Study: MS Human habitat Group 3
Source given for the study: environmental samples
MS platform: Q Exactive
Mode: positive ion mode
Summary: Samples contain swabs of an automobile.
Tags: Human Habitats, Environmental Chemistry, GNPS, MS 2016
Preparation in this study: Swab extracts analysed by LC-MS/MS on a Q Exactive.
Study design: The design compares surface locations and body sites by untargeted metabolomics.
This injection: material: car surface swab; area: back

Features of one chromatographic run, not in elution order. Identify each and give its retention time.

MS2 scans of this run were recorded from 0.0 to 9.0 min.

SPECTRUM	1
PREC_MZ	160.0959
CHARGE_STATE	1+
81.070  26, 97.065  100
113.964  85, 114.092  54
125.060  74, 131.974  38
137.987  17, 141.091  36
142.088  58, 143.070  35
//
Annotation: Main product ions: 125.060 C7H9O2+, 97.065 C6H9O+. Ion formula C7H14NO3+; adduct and structure open. Retention time: 0.7 min.

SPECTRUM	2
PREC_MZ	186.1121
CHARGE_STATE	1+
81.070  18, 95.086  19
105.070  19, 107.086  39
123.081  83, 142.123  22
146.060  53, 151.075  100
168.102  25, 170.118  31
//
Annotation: Ion formula C9H16NO3+; adduct and structure open. Retention time: 1.0 min.

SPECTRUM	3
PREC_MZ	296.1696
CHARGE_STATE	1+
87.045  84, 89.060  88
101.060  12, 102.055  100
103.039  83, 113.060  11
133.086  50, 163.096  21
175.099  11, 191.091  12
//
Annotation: Assigned ions: 191.091 C8H15O5+, 163.096 C7H15O4+, 103.039 C4H7O3+, 102.055 C4H8NO2+, 89.060 C4H9O2+, 87.045 C4H7O2+. Ion C12H26NO7+, likely [M+H]+ of C12H25NO7; structure open. Retention time: 1.4 min.
Structure candidates for C12H25NO7 [M+H]+, most likely first: NCC(=O)OCCOCCOCCOCCOCCO (in silico) (0.07); NC(=O)COCCOCCOCCOCCOCCO (0.04); not listed (0.89)

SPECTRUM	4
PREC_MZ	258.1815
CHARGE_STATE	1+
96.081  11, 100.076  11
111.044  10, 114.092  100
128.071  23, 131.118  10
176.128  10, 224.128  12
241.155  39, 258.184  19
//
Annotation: Ion formula C12H24N3O3+; adduct and structure open. Retention time: 0.6 min.

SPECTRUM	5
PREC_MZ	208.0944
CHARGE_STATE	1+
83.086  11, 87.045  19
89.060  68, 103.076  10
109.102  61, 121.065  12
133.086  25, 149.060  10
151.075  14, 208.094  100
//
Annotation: Ion formula C9H15NNaO3+; adduct and structure open. Another ion of the same compound would help confirm this. Retention time: 1.2 min.

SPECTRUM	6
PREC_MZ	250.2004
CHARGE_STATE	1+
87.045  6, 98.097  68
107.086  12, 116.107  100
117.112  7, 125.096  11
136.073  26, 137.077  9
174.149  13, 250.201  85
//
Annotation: Ion C12H28NO4+, likely [M+H]+ of C12H27NO4; structure open. Class: Organooxygen compounds. Retention time: 1.0 min.

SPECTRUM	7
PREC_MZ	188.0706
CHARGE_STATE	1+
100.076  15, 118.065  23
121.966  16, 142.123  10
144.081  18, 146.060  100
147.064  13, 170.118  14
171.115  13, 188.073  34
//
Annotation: Ion formula C11H10NO2+; adduct and structure open. Retention time: 1.0 min.

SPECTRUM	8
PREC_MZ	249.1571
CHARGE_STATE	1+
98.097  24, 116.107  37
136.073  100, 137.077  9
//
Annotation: Ion formula C12H22N2NaO2+; adduct and structure open. Retention time: 1.1 min.

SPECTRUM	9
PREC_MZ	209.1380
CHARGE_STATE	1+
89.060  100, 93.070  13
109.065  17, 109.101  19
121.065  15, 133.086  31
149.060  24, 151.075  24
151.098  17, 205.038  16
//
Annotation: Ion C9H21O5+, likely [M+H]+ of C9H20O5; structure open. Retention time: 1.1 min.
Structure candidates for C9H20O5 [M+H]+, most likely first: COCCOCCOCCOCCO (0.28); 3-[2-[2-(2-hydroxyethoxy)ethoxy]ethoxy]propan-1-ol, OCCCOCCOCCOCCO (in silico) (0.04); not listed (0.68)
